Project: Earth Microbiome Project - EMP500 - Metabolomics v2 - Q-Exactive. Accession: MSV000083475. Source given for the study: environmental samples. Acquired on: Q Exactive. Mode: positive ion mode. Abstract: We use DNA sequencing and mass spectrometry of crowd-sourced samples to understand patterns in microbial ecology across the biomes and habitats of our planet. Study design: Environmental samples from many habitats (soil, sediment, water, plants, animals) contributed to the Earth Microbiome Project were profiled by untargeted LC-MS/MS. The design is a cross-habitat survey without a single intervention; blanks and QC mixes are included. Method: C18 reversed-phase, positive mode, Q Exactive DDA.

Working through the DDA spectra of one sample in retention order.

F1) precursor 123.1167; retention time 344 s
55.055(31)
55.935(21)
57.070(54) C4H9+
67.055(199) C5H7+
69.070(22)
72.937(136)
79.054(78) C6H7+
81.070(999) C6H9+
90.948(74)
95.086(153) C7H11+
108.958(20)
123.117(510) C9H15+ (precursor)
What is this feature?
Ion formula C9H15+; adduct and structure open.

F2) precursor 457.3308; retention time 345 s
55.055(41) C4H7+
57.070(26)
69.070(86) C5H9+
71.086(27)
79.054(28)
81.070(505) C6H9+
83.086(75) C6H11+
93.070(43) C7H9+
95.086(173) C7H11+
97.101(38)
105.070(26)
107.085(70) C8H11+
109.101(99) C8H13+
119.086(34)
121.101(49)
123.117(38)
133.101(36)
135.117(31)
137.132(73) C10H17+
145.101(26)
147.116(31)
149.132(30)
159.116(28)
163.148(24)
165.164(33)
173.132(31)
175.075(47) C11H11O2+
175.148(28)
273.148(47) C17H21O3+
275.164(123) C17H23O3+
301.180(999) C19H25O3+
329.212(28)
355.227(44) C23H31O3+
421.309(42) C29H41O2+
439.320(389) C29H43O3+
457.329(77) C29H45O4+ (precursor)
What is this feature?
Ion formula C29H45O4+; adduct and structure open.

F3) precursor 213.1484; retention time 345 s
55.055(139) C4H7+
57.034(104) C3H5O+
67.055(731) C5H7+
69.070(268) C5H9+
71.049(68) C4H7O+
79.054(302) C6H7+
81.070(999) C6H9+
83.049(92) C5H7O+
83.086(344) C6H11+
85.065(60) C5H9O+
91.054(171) C7H7+
93.070(697) C7H9+
95.049(80) C6H7O+
95.085(302) C7H11+
97.065(207) C6H9O+
105.070(109) C8H9+
107.085(409) C8H11+
109.101(69) C8H13+
111.081(153) C7H11O+
117.070(132) C9H9+
119.085(84) C9H11+
121.101(274)
129.070(56) C10H9+
131.086(206) C10H11+
133.101(173)
135.117(212) C10H15+
143.086(111) C11H11+
145.101(78) C11H13+
149.133(609) C11H17+
157.101(245)
159.117(241) C12H15+
171.117(153)
175.097(57)
177.128(104) C12H17O+
185.133(56)
195.138(146) C12H19O2+
What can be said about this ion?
Ion formula C12H21O3+; adduct and structure open.

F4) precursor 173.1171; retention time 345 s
55.055(52) C4H7+
57.034(29)
59.050(60) C3H7O+
67.055(843) C5H7+
71.049(29)
81.070(97) C6H9+
83.086(87) C6H11+
85.065(32)
91.054(55) C7H7+
93.070(31)
95.086(48) C7H11+
109.101(999) C8H13+
111.080(34)
117.070(36)
119.085(75) C9H11+
131.085(123)
137.096(30)
145.101(53)
155.106(21)
173.117(71) C9H17O3+ (precursor)
Which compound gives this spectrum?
Ion formula C9H17O3+; adduct and structure open.

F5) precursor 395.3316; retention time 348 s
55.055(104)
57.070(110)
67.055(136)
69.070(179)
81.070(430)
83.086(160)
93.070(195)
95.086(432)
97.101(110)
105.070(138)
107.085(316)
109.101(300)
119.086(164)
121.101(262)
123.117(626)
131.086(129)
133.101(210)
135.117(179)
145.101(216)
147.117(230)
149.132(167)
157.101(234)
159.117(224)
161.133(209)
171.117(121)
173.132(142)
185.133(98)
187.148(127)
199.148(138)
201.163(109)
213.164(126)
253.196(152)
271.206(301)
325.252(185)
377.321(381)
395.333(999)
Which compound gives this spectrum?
Unknown.

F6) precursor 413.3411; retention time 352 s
69.070(258) C5H9+
81.070(484) C6H9+
83.086(211) C6H11+
93.070(421) C7H9+
95.085(588) C7H11+
97.101(236) C7H13+
105.070(320) C8H9+
107.085(999) C8H11+
109.101(439) C8H13+
119.085(551) C9H11+
121.101(445)
123.117(341) C9H15+
131.085(343) C10H11+
133.101(561)
135.117(345) C10H15+
141.127(228) C9H17O+
145.101(679) C11H13+
147.117(529) C11H15+
149.060(836) C9H9O2+
149.132(196) C11H17+
157.101(273) C12H13+
159.117(980) C12H15+
161.132(470) C12H17+
171.117(380) C13H15+
173.132(430) C13H17+
175.148(224) C13H19+
185.132(365) C14H17+
187.148(523) C14H19+
199.148(366) C15H19+
201.164(331) C15H21+
213.163(861) C16H21+
253.194(242) C19H25+
295.242(197) C22H31+
395.292(259)
395.331(977) C28H43O+
413.345(252) C28H45O2+ (precursor)
Which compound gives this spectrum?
Ion formula C28H45O2+; adduct and structure open. Class: Steroids and steroid derivatives.
Candidates, with the chance of each: C=C(CCC(C)C1CCC2C3CC=C4CC(O)CCC4(C)C3CCC12C=O)C(C)C as [M+H]+ 6%; CC(CCC(=O)C(C)(C)C)C1CCC2C3CC(O)C4CC(O)CCC4(C)C3CC(O)C12C as [M+H-2H2O]+ 4%; none of these 90%

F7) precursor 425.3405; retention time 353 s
55.055(246) C4H7+
69.070(304) C5H9+
81.070(458) C6H9+
83.086(286) C6H11+
93.070(341) C7H9+
95.085(687) C7H11+
97.101(364) C7H13+
105.070(222) C8H9+
107.085(567) C8H11+
109.101(412) C8H13+
119.085(229) C9H11+
121.101(417)
123.117(342) C9H15+
133.101(290)
135.117(388) C10H15+
145.101(417) C11H13+
147.117(346) C11H15+
153.127(269) C10H17O+
157.101(225) C12H13+
159.117(409) C12H15+
161.132(256) C12H17+
173.132(232) C13H17+
177.164(283) C13H21+
185.132(195) C14H17+
187.148(253) C14H19+
199.148(212) C15H19+
201.164(203) C15H21+
211.148(195) C16H19+
213.164(235) C16H21+
253.195(423) C19H25+
255.211(221) C19H27+
271.205(980) C19H27O+
307.241(180) C23H31+
325.252(180) C23H33O+
407.331(626) C29H43O+
425.343(999) C29H45O2+ (precursor)
What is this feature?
Ion formula C29H45O2+; adduct and structure open.

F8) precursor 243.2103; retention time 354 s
55.055(18) C4H7+
57.070(22) C4H9+
67.055(44) C5H7+
69.070(37) C5H9+
79.054(26) C6H7+
81.070(68) C6H9+
83.086(24) C6H11+
91.054(52) C7H7+
93.070(45) C7H9+
95.086(86) C7H11+
105.070(59) C8H9+
107.085(60) C8H11+
109.101(52) C8H13+
117.070(37) C9H9+
119.085(91) C9H11+
121.101(93)
131.085(142) C10H11+
133.101(81)
135.081(61)
135.117(53) C10H15+
145.101(163) C11H13+
147.117(82) C11H15+
149.132(44) C11H17+
159.117(190) C12H15+
161.096(23)
161.132(115) C12H17+
173.096(18)
173.132(230) C13H17+
175.148(33) C13H19+
185.133(19) C14H17+
187.112(33)
187.148(196) C14H19+
197.012(21)
201.164(109) C15H21+
215.179(31) C16H23+
243.211(999) C18H27+ (precursor)
Best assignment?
Ion formula C18H27+; adduct and structure open.
Candidates for C18H28O [M+H-H2O]+, with the chance of each: CCC=CCC=CCC=CC=CC(O)CC=CCC (in silico) 4%; CCC=CCC=CC=CC(O)CC=CCC=CCC (in silico) 3%; CCC=CCC=CCC=CCC=CC=CC(O)CC (in silico) 3%; none of these 90%
